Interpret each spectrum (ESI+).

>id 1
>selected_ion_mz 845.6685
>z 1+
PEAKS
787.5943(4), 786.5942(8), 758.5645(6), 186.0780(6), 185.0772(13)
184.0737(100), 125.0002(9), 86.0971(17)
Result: Unassigned. Eluted at 758 s.

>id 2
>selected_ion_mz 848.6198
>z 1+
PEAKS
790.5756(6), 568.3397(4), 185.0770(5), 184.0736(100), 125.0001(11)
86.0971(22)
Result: C49H87NO8P+; most likely C49H86NO8P as [M+H]+. No structure assigned. Class: Glycerophospholipids. Eluted at 750 s.
Fragment ions: m/z 790.5756 C46H81NO7P+ (loss of C3H6O); m/z 568.3397 C30H51NO7P+; m/z 184.0736 C5H15NO4P+; m/z 125.0001 C2H6O4P+; m/z 86.0971 C5H12N+

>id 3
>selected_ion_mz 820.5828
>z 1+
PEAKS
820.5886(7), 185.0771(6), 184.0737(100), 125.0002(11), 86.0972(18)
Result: Composition C47H83NO8P+; not identified further. Class: Glycerophospholipids. Eluted at 753 s.
Fragment ions: m/z 820.5886 C47H83NO8P+ precursor; m/z 184.0737 C5H15NO4P+; m/z 125.0002 C2H6O4P+; m/z 86.0972 C5H12N+

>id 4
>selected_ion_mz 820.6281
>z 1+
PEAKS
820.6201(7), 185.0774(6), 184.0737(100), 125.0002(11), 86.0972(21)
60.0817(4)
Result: C48H87NO7P+; most likely C48H86NO7P as [M+H]+. No structure assigned. Eluted at 774 s.
Fragment ions: m/z 820.6201 C48H87NO7P+ precursor; m/z 184.0737 C5H15NO4P+; m/z 125.0002 C2H6O4P+; m/z 86.0972 C5H12N+; m/z 60.0817 C3H10N+

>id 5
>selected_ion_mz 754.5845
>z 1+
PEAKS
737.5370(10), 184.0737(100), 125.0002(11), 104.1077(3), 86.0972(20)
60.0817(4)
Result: No confident match or formula. Eluted at 754 s.

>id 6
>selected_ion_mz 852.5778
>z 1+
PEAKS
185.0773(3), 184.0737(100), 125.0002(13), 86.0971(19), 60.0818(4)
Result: Composition C47H83NO10P+; not identified further. Class: Glycerophospholipids. Eluted at 756 s.
Fragment ions: m/z 184.0737 C5H15NO4P+; m/z 125.0002 C2H6O4P+; m/z 86.0971 C5H12N+

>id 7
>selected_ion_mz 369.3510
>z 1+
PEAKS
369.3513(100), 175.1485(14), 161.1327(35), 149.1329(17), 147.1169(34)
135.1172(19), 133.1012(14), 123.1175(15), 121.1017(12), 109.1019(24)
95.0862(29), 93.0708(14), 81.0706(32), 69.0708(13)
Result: Composition C27H45+; not identified further. Class: Steroids and steroid derivatives. Eluted at 747 s.
Fragment ions: m/z 369.3513 C27H45+ precursor; m/z 175.1485 C13H19+; m/z 161.1327 C12H17+; m/z 149.1329 C11H17+; m/z 147.1169 C11H15+; m/z 135.1172 C10H15+; m/z 133.1012 C10H13+; m/z 123.1175 C9H15+; m/z 121.1017 C9H13+; m/z 109.1019 C8H13+; m/z 95.0862 C7H11+; m/z 93.0708 C7H9+; m/z 81.0706 C6H9+; m/z 69.0708 C5H9+

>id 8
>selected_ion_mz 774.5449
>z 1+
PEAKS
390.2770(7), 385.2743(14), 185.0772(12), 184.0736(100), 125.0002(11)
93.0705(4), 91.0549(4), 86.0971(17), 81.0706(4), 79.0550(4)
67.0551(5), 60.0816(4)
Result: Composition C45H77NO7P+; not identified further. Class: Glycerophospholipids. Eluted at 763 s.
Fragment ions: m/z 390.2770 C20H41NO4P+; m/z 184.0736 C5H15NO4P+; m/z 125.0002 C2H6O4P+; m/z 91.0549 C7H7+; m/z 86.0971 C5H12N+; m/z 81.0706 C6H9+; m/z 79.0550 C6H7+; m/z 67.0551 C5H7+

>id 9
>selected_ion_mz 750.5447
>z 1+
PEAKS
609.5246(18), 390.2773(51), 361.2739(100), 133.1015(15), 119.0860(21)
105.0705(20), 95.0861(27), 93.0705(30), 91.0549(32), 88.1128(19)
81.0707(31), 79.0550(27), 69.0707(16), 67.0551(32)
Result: Composition C43H77NO7P+; not identified further. Class: Glycerophospholipids. Eluted at 775 s.
Fragment ions: m/z 390.2773 C20H41NO4P+; m/z 361.2739 C23H37O3+; m/z 133.1015 C10H13+; m/z 119.0860 C9H11+; m/z 105.0705 C8H9+; m/z 95.0861 C7H11+; m/z 93.0705 C7H9+; m/z 91.0549 C7H7+; m/z 88.1128 C5H14N+; m/z 81.0707 C6H9+; m/z 79.0550 C6H7+; m/z 69.0707 C5H9+; m/z 67.0551 C5H7+

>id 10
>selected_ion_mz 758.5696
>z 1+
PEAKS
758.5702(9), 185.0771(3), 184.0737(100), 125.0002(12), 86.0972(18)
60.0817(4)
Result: Lipid: PC 34:2 (C42H80NO8P, [M+H]+). Sum composition; the individual chains are not resolved. Eluted at 761 s.
Fragment ions: m/z 758.5702 C42H81NO8P+ precursor; m/z 184.0737 C5H15NO4P+; m/z 125.0002 C2H6O4P+; m/z 86.0972 C5H12N+

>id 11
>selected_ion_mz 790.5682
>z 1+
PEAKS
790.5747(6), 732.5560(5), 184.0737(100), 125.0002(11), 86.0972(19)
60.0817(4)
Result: [M+H]+ of PC O-38:7, C46H80NO7P. Eluted at 751 s.
Fragment ions: m/z 790.5747 C46H81NO7P+ precursor; m/z 184.0737 C5H15NO4P+; m/z 125.0002 C2H6O4P+; m/z 86.0972 C5H12N+

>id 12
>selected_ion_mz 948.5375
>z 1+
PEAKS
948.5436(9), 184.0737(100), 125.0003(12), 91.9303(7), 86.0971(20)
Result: Not annotated. Eluted at 752 s.

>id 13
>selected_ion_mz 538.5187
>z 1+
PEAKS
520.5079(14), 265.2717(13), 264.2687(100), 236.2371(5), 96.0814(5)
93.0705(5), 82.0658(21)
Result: ceramide; Cer 18:1;O2/16:0; C34H67NO3; [M+H]+. Double-bond positions are not determined. Eluted at 776 s.
Fragment ions: m/z 264.2687 C18H34N+; m/z 236.2371 C16H30N+; m/z 96.0814 C6H10N+; m/z 93.0705 C7H9+; m/z 82.0658 C5H8N+

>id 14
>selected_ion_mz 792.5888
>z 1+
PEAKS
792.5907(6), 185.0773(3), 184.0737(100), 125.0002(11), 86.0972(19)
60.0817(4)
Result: ether phosphatidylcholine; PC O-38:6; C46H82NO7P; [M+H]+. Only the total of carbons and double bonds is known. Eluted at 759 s.
Fragment ions: m/z 792.5907 C46H83NO7P+ precursor; m/z 184.0737 C5H15NO4P+; m/z 125.0002 C2H6O4P+; m/z 86.0972 C5H12N+

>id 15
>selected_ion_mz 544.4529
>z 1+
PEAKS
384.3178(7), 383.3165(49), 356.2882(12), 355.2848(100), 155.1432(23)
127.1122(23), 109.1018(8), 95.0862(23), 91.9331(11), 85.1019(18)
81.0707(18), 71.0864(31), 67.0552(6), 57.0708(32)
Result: C31H62NO6+; most likely C31H58O6 as [M+NH4]+. No structure assigned. Class: Glycerolipids. Eluted at 744 s.
Fragment ions: m/z 383.3165 C23H43O4+; m/z 355.2848 C21H39O4+; m/z 155.1432 C10H19O+; m/z 127.1122 C8H15O+; m/z 109.1018 C8H13+; m/z 95.0862 C7H11+; m/z 85.1019 C6H13+; m/z 81.0707 C6H9+; m/z 71.0864 C5H11+; m/z 67.0552 C5H7+; m/z 57.0708 C4H9+

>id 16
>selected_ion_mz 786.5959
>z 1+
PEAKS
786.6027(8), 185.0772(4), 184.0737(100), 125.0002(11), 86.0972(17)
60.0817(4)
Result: Composition C44H85NO8P+; not identified further. Class: Glycerophospholipids. Eluted at 782 s.
Fragment ions: m/z 786.6027 C44H85NO8P+ precursor; m/z 184.0737 C5H15NO4P+; m/z 125.0002 C2H6O4P+; m/z 86.0972 C5H12N+

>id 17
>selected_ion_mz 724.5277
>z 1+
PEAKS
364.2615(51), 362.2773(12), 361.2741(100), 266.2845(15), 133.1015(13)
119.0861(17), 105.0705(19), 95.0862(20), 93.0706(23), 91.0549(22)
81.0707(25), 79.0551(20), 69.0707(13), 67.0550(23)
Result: [M+H]+ of PE O-36:5, C41H74NO7P. Eluted at 769 s.
Fragment ions: m/z 364.2615 C18H39NO4P+; m/z 361.2741 C23H37O3+; m/z 266.2845 C18H36N+; m/z 133.1015 C10H13+; m/z 119.0861 C9H11+; m/z 105.0705 C8H9+; m/z 95.0862 C7H11+; m/z 93.0706 C7H9+; m/z 91.0549 C7H7+; m/z 81.0707 C6H9+; m/z 79.0551 C6H7+; m/z 69.0707 C5H9+; m/z 67.0550 C5H7+

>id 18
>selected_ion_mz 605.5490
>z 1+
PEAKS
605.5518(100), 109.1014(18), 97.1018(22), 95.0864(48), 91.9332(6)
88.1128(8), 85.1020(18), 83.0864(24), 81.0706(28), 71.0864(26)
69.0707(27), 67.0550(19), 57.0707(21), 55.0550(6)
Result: C39H73O4+; most likely C39H74O5 as [M+H-H2O]+. No structure assigned. Class: Glycerolipids. Eluted at 771 s.
Fragment ions: m/z 605.5518 C39H73O4+ precursor; m/z 109.1014 C8H13+; m/z 97.1018 C7H13+; m/z 95.0864 C7H11+; m/z 85.1020 C6H13+; m/z 83.0864 C6H11+; m/z 81.0706 C6H9+; m/z 71.0864 C5H11+; m/z 69.0707 C5H9+; m/z 67.0550 C5H7+; m/z 57.0707 C4H9+; m/z 55.0550 C4H7+

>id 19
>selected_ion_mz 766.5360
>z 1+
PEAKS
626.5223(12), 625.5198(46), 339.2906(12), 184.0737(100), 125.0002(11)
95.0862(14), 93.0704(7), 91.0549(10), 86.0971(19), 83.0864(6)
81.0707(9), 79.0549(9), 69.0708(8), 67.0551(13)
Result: Composition C43H77NO8P+; not identified further. Class: Glycerophospholipids. Eluted at 755 s.
Fragment ions: m/z 339.2906 C21H39O3+; m/z 184.0737 C5H15NO4P+; m/z 125.0002 C2H6O4P+; m/z 95.0862 C7H11+; m/z 93.0704 C7H9+; m/z 91.0549 C7H7+; m/z 86.0971 C5H12N+; m/z 83.0864 C6H11+; m/z 81.0707 C6H9+; m/z 79.0549 C6H7+; m/z 69.0708 C5H9+; m/z 67.0551 C5H7+

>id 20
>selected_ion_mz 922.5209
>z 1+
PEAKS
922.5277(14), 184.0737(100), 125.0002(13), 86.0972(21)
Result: No confident match or formula. Eluted at 762 s.

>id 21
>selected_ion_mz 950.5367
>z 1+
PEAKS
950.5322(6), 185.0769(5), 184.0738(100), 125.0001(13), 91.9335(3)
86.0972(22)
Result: No annotation. Eluted at 750 s.

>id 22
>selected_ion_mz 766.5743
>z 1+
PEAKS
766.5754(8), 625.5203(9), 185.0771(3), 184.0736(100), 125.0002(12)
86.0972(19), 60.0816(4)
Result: ether phosphatidylcholine; PC O-36:5; C44H80NO7P; [M+H]+. Sum composition; the individual chains are not resolved. Eluted at 760 s.
Fragment ions: m/z 766.5754 C44H81NO7P+ precursor; m/z 184.0736 C5H15NO4P+; m/z 125.0002 C2H6O4P+; m/z 86.0972 C5H12N+

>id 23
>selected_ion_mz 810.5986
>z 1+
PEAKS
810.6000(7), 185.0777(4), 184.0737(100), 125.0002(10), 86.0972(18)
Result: Level 3: PC 38:4 | C46H84NO8P | [M+H]+. Only the total of carbons and double bonds is known. Eluted at 771 s.
Fragment ions: m/z 810.6000 C46H85NO8P+ precursor; m/z 184.0737 C5H15NO4P+; m/z 125.0002 C2H6O4P+; m/z 86.0972 C5H12N+

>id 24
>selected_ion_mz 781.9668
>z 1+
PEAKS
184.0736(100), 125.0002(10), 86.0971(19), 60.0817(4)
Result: No annotation. Eluted at 748 s.

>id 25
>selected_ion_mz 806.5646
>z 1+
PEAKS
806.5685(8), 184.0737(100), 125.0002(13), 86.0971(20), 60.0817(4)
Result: [M+H]+ of PC 38:6, C46H80NO8P. Eluted at 745 s.
Fragment ions: m/z 806.5685 C46H81NO8P+ precursor; m/z 184.0737 C5H15NO4P+; m/z 125.0002 C2H6O4P+; m/z 86.0971 C5H12N+

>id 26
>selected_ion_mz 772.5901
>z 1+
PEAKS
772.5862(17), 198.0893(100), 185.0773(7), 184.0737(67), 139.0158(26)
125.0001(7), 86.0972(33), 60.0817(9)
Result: Composition C43H83NO8P+; not identified further. Class: Glycerophospholipids. Eluted at 754 s.
Fragment ions: m/z 772.5862 C43H83NO8P+ precursor; m/z 198.0893 C6H17NO4P+; m/z 184.0737 C5H15NO4P+; m/z 139.0158 C3H8O4P+; m/z 125.0001 C2H6O4P+; m/z 86.0972 C5H12N+; m/z 60.0817 C3H10N+

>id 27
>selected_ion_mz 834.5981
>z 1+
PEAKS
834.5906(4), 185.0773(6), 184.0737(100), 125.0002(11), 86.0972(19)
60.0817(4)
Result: Level 3: PC 40:6 | C48H84NO8P | [M+H]+. Only the total of carbons and double bonds is known. Eluted at 765 s.
Fragment ions: m/z 184.0737 C5H15NO4P+; m/z 125.0002 C2H6O4P+; m/z 86.0972 C5H12N+

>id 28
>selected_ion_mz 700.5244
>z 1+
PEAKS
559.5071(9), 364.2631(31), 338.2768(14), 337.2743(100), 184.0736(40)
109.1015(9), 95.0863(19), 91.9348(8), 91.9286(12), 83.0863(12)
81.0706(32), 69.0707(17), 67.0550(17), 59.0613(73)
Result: Composition C39H75NO7P+; not identified further. Class: Glycerophospholipids. Eluted at 777 s.
Fragment ions: m/z 337.2743 C21H37O3+; m/z 184.0736 C5H15NO4P+; m/z 109.1015 C8H13+; m/z 95.0863 C7H11+; m/z 83.0863 C6H11+; m/z 81.0706 C6H9+; m/z 69.0707 C5H9+; m/z 67.0550 C5H7+

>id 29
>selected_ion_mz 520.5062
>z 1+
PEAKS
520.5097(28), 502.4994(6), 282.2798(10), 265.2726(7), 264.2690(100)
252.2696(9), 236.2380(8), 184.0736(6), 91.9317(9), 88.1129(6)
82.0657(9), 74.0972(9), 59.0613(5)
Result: Composition C34H66NO2+; not identified further. Class: Sphingolipids. Eluted at 783 s.
Fragment ions: m/z 520.5097 C34H66NO2+ precursor; m/z 502.4994 C34H64NO+ (loss of H2O); m/z 282.2798 C18H36NO+; m/z 264.2690 C18H34N+; m/z 252.2696 C17H34N+; m/z 236.2380 C16H30N+; m/z 88.1129 C5H14N+; m/z 82.0657 C5H8N+; m/z 74.0972 C4H12N+

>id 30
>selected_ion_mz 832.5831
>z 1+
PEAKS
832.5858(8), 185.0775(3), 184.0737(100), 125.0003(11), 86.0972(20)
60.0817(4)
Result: Fragments are those of a phosphatidylcholine. Mass fits PC 40:7, C48H82NO8P, as [M+H]+. Eluted at 748 s.
Fragment ions: m/z 832.5858 C48H83NO8P+ precursor; m/z 184.0737 C5H15NO4P+; m/z 125.0003 C2H6O4P+; m/z 86.0972 C5H12N+

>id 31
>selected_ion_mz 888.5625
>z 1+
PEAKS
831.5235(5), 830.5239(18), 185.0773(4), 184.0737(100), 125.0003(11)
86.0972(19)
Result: No confident match or formula. Eluted at 761 s.

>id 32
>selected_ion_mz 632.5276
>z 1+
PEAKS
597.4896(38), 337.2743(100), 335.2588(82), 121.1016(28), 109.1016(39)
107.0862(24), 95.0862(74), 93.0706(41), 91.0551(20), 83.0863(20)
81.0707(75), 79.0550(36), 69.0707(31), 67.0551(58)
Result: Fragments are those of a diacylglycerol. Mass fits DG 18:2_18:3, C39H66O5, as [M+NH4]+. Eluted at 765 s.
Fragment ions: m/z 597.4896 C39H65O4+ (loss of H2O + NH3); m/z 337.2743 C21H37O3+; m/z 335.2588 C21H35O3+; m/z 121.1016 C9H13+; m/z 109.1016 C8H13+; m/z 107.0862 C8H11+; m/z 95.0862 C7H11+; m/z 93.0706 C7H9+; m/z 91.0551 C7H7+; m/z 83.0863 C6H11+; m/z 81.0707 C6H9+; m/z 79.0550 C6H7+; m/z 69.0707 C5H9+; m/z 67.0551 C5H7+

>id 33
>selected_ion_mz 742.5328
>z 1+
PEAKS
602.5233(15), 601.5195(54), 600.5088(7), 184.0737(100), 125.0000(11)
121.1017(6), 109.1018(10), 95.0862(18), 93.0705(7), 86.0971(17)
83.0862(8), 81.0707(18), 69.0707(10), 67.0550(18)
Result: Composition C39H78NNaO8P+; not identified further. Class: Glycerophospholipids. This ion alone may not settle the call. Eluted at 761 s.
Fragment ions: m/z 601.5195 C37H70NaO4+; m/z 600.5088 C33H72NNaO4P+; m/z 121.1017 C9H13+; m/z 109.1018 C8H13+; m/z 95.0862 C7H11+; m/z 93.0705 C7H9+; m/z 86.0971 C5H12N+; m/z 83.0862 C6H11+; m/z 81.0707 C6H9+; m/z 69.0707 C5H9+; m/z 67.0550 C5H7+

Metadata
Species: Homo sapiens
MS platform: Q-Exactive
Preparation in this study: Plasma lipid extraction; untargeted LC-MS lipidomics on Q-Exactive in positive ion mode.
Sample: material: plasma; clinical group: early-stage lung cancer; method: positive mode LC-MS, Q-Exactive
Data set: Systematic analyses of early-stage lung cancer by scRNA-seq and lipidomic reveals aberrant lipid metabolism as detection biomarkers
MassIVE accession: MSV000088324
